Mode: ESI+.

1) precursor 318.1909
99.044 999 [C5H7O2+]; 97.065 779 [C6H9O+]; 115.075 523 [C6H11O2+]; 101.059 509 [C5H9O2+]; 113.059 448 [C6H9O2+]; 157.086 378 [C8H13O3+ (loss of C7H15NO3)]; 123.080 297 [C8H11O+ (loss of C7H17NO5)]; 95.085 188 [C7H11+]; 109.064 172 [C7H9O+]; 137.096 171 [C9H13O+ (loss of C6H15NO5)]; 109.101 166 [C8H13+]; 111.080 159 [C7H11O+]; 169.086 144 [C9H13O3+ (loss of C6H15NO3)]; 69.070 142 [C5H9+]; 111.044 111 [C6H7O2+]; 121.101 104 [C9H13+ (loss of C6H15NO6)]; 141.090 101 [C8H13O2+ (loss of C7H15NO4)]; 95.049 97 [C6H7O+]; 59.049 94 [C3H7O+]; 57.033 91 [C3H5O+]; 81.070 85 [C6H9+]; 125.060 84 [C7H9O2+ (loss of C8H19NO4)]; 55.054 83 [C4H7+]; 155.107 82 [C9H15O2+ (loss of C6H13NO4)]; 99.080 79 [C6H11O+]; 165.090 78 [C10H13O2+ (loss of C5H15NO4)]; 225.111 77 [C12H17O4+ (loss of C3H11NO2)]; 74.096 77; 107.086 69 [C8H11+]; 127.076 65 [C7H11O2+ (loss of C8H17NO4)]; 179.106 64; 183.102 64 [C10H15O3+ (loss of C5H13NO3)]; 83.086 63 [C6H11+]; 125.096 63 [C8H13O+ (loss of C7H15NO5)]; 113.096 62 [C7H13O+]; 167.106 60 [C10H15O2+ (loss of C5H13NO4)]
-> Ion formula C15H28NO6+; adduct and structure open. Estimated probability 0.94. Observed at 2.4 min. Collision energy 30.

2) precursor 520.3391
184.073 999 [C5H15NO4P+]; 104.107 616 [C5H14NO+]; 520.339 202 [precursor]; 502.329 85 [C26H49NO6P+ (loss of H2O)]; 86.096 56 [C5H12N+]
-> LPC 18:2, C26H50NO7P, [M+H]+; lysophosphatidylcholine by its class-specific fragments. The chain is known only by its carbons and double bonds. Observed at 2.4 min. Collision energy 30.

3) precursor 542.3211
483.248 999 [C23H41NaO7P+ (loss of C3H9N)]; 104.107 729 [C5H14NO+]; 146.982 234 [C2H5NaO4P+]; 542.320 125 [precursor]; 89.059 108; 337.271 104 [C19H38NaO3+]; 133.086 82; 86.096 73 [C5H12N+]; 484.249 70; 85.101 69 [C6H13+]; 87.910 68; 61.985 56; 330.956 56
-> C26H50NNaO7P+; most likely C26H50NO7P as [M+Na]+. No structure assigned. Likely class: Glycerophospholipids. Estimated probability 0.97. Observed at 2.5 min. Collision energy 30.

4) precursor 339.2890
95.085 999 [C7H11+]; 123.080 906 [C8H11O+]; 109.101 886 [C8H13+]; 302.265 735; 235.124 708
-> Ion formula C21H39O3+; adduct and structure open. Estimated probability 0.93. Observed at 2.7 min. Collision energy 30.
Ranked candidates for C21H38O3 [M+H]+: Plakortone F, CCCCC(CC)CC(C)CC1(CC)CC2(CC)OC(=O)CC2O1 (0.09); other (0.91)

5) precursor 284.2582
62.060 999 [C2H8NO+]; 284.259 346 [precursor]; 267.231 101 [C17H31O2+ (loss of NH3)]; 266.247 54 [C17H32NO+ (loss of H2O)]; 205.195 48 [C15H25+ (loss of C2H9NO2)]; 121.101 46 [C9H13+ (loss of C8H21NO2)]; 135.117 45 [C10H15+ (loss of C7H19NO2)]; 69.070 43 [C5H9+]; 83.085 41 [C6H11+]; 123.117 30
-> Lipid: NAE 15:1 (C17H33NO2, [M+H]+). The chain is known only by its carbons and double bonds. Observed at 2.7 min. Collision energy 30.

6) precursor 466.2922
325.273 999 [C20H37O3+ (loss of C2H8NO4P)]; 326.278 52; 81.070 42 [C6H9+]; 83.085 33
-> Level 3: LPE 17:1 | C22H44NO7P | [M+H]+. The chain is known only by its carbons and double bonds. Observed at 2.8 min. Collision energy 30.

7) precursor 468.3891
89.059 999; 133.086 683; 71.085 476 [C5H11+]; 85.101 433 [C6H13+]; 88.112 334; 57.070 261 [C4H9+]; 92.867 201; 177.112 199; 321.172 190; 363.657 183
-> Ion formula C24H54NO7+; adduct and structure open. Estimated probability 1.00. Observed at 2.8 min. Collision energy 30.

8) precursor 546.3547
184.073 999 [C5H15NO4P+]; 104.107 722 [C5H14NO+]; 546.356 174 [precursor]; 528.345 86 [C28H51NO6P+ (loss of H2O)]; 86.096 63 [C5H12N+]; 125.000 30
-> Fragments are those of a lysophosphatidylcholine. Mass fits LPC 20:3, C28H52NO7P, as [M+H]+. Observed at 2.8 min. Collision energy 30.

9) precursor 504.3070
363.289 999 [C23H39O3+ (loss of C2H8NO4P)]; 95.085 123 [C7H11+]; 364.293 78; 81.070 66 [C6H9+]; 109.101 44 [C8H13+]; 107.086 44 [C8H11+]; 67.054 43 [C5H7+]; 88.112 36; 97.064 34; 123.117 32; 121.101 32
-> [M+H]+ of LPE 20:3, C25H46NO7P (rule-based lipid annotation). Observed at 2.8 min. Collision energy 30.

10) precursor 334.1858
97.065 999 [C6H9O+]; 101.060 838 [C5H9O2+]; 113.059 755 [C6H9O2+]; 69.070 424 [C5H9+]; 123.081 369 [C8H11O+]; 99.044 344 [C5H7O2+]; 131.071 342 [C6H11O3+]; 115.075 272 [C6H11O2+]; 95.085 265 [C7H11+]; 53.912 234; 251.986 230
-> Ion formula C15H28NO7+; adduct and structure open. Estimated probability 0.97. Observed at 2.9 min. Collision energy 30.

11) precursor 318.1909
99.044 999 [C5H7O2+]; 97.065 776 [C6H9O+]; 115.075 500 [C6H11O2+]; 101.059 479 [C5H9O2+]; 113.059 411 [C6H9O2+]; 157.086 364 [C8H13O3+ (loss of C7H15NO3)]; 123.080 285 [C8H11O+ (loss of C7H17NO5)]; 95.085 221 [C7H11+]; 137.096 198 [C9H13O+ (loss of C6H15NO5)]; 109.101 169 [C8H13+]; 111.080 159 [C7H11O+]; 109.064 129 [C7H9O+]; 169.086 127 [C9H13O3+ (loss of C6H15NO3)]; 69.070 124 [C5H9+]; 59.049 109 [C3H7O+]; 121.101 108 [C9H13+ (loss of C6H15NO6)]; 95.049 107 [C6H7O+]; 141.091 104 [C8H13O2+ (loss of C7H15NO4)]; 111.044 101 [C6H7O2+]; 125.060 98 [C7H9O2+ (loss of C8H19NO4)]; 55.054 93 [C4H7+]; 99.080 87 [C6H11O+]; 165.090 81 [C10H13O2+ (loss of C5H15NO4)]; 88.112 77; 123.116 77 [C9H15+ (loss of C6H13NO6)]; 125.096 76 [C8H13O+ (loss of C7H15NO5)]; 127.075 76 [C7H11O2+ (loss of C8H17NO4)]; 225.112 75 [C12H17O4+ (loss of C3H11NO2)]; 57.033 75 [C3H5O+]; 183.102 70 [C10H15O3+ (loss of C5H13NO3)]; 74.096 68; 83.086 66 [C6H11+]; 143.070 62 [C7H11O3+ (loss of C8H17NO3)]; 60.081 62; 153.091 61 [C9H13O2+ (loss of C6H15NO4)]; 113.096 58 [C7H13O+]
-> Ion formula C15H28NO6+; adduct and structure open. Estimated probability 0.94. Observed at 3.0 min. Collision energy 30.

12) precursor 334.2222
97.065 999 [C6H9O+]; 113.060 856 [C6H9O2+]; 101.060 721 [C5H9O2+]; 115.075 604 [C6H11O2+]; 99.044 424 [C5H7O2+]; 109.065 404 [C7H9O+]; 111.080 286 [C7H11O+]; 202.107 284 [C9H16NO4+ (loss of C7H16O2)]; 140.137 275; 56.922 262
-> Ion formula C16H32NO6+; adduct and structure open. Estimated probability 0.96. Observed at 3.0 min. Collision energy 30.

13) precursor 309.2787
197.190 999 [C13H25O+ (loss of C7H12O)]; 309.278 769 [precursor]; 123.117 731 [C9H15+ (loss of C11H22O2)]; 149.133 601 [C11H17+ (loss of C9H20O2)]; 167.143 450 [C11H19O+ (loss of C9H18O)]; 137.132 443 [C10H17+ (loss of C10H20O2)]; 109.102 363 [C8H13+]; 95.085 307 [C7H11+]; 111.117 307 [C8H15+ (loss of C12H22O2)]; 75.089 267; 89.910 219
-> Ion formula C20H37O2+; adduct and structure open. Estimated probability 1.00. Observed at 3.0 min. Collision energy 30.

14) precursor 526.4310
89.059 999; 133.086 965; 71.086 247 [C5H11+]; 327.202 221; 123.117 208 [C9H15+]; 177.112 208; 102.091 206; 202.107 191 [C9H16NO4+]; 85.101 150 [C6H13+]; 313.218 131; 84.081 116; 58.065 112; 57.070 112 [C4H9+]; 88.112 111; 422.660 101; 285.184 96; 166.160 95; 172.095 92; 312.716 88
-> Ion formula C27H60NO8+; adduct and structure open. Estimated probability 1.00. Observed at 3.1 min. Collision energy 30.

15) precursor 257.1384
121.101 999 [C9H13+ (loss of C4H8O5)]; 129.851 900
-> Ion formula C13H21O5+; adduct and structure open. Another ion of the same compound would help confirm this. Estimated probability 0.94. Observed at 3.1 min. Collision energy 30.

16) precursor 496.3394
184.073 999 [C5H15NO4P+]; 104.107 747 [C5H14NO+]; 496.339 226 [precursor]; 478.328 109 [C24H49NO6P+ (loss of H2O)]; 86.096 52 [C5H12N+]
-> Lipid: LPC 16:0 (C24H50NO7P, [M+H]+). Observed at 3.1 min. Collision energy 30.

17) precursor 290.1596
169.085 999 [C9H13O3+ (loss of C4H11NO3)]; 227.128 542 [C12H19O4+ (loss of CH5NO2)]; 127.075 505 [C7H11O2+ (loss of C6H13NO4)]; 185.117 300 [C10H17O3+ (loss of C3H7NO3)]; 234.957 197; 184.848 193; 109.910 191
-> C13H24NO6+; most likely C13H20O6 as [M+NH4]+. No structure assigned. Estimated probability 0.92. Observed at 3.1 min. Collision energy 30.

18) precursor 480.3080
339.289 999 [C21H39O3+ (loss of C2H8NO4P)]; 340.292 52; 95.085 41 [C7H11+]; 83.085 35; 97.101 31
-> LPE 18:1, C23H46NO7P, [M+H]+; lysophosphatidylethanolamine by its class-specific fragments. Observed at 3.2 min. Collision energy 30.

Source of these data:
Sample origin: Caenorhabditis elegans
MS platform: Thermo Orbitrap ID-X Tribrid
Study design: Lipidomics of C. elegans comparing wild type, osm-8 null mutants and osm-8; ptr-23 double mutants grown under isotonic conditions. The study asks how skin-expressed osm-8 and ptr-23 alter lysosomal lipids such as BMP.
Method: positive mode lipidomics, C18
Genotype: osm-8(dr170) mutant
Time: day 1 adult
Medium: NGM plates with OP50, 51 mM NaCl
Material: whole worms (day 1 adults)
Title: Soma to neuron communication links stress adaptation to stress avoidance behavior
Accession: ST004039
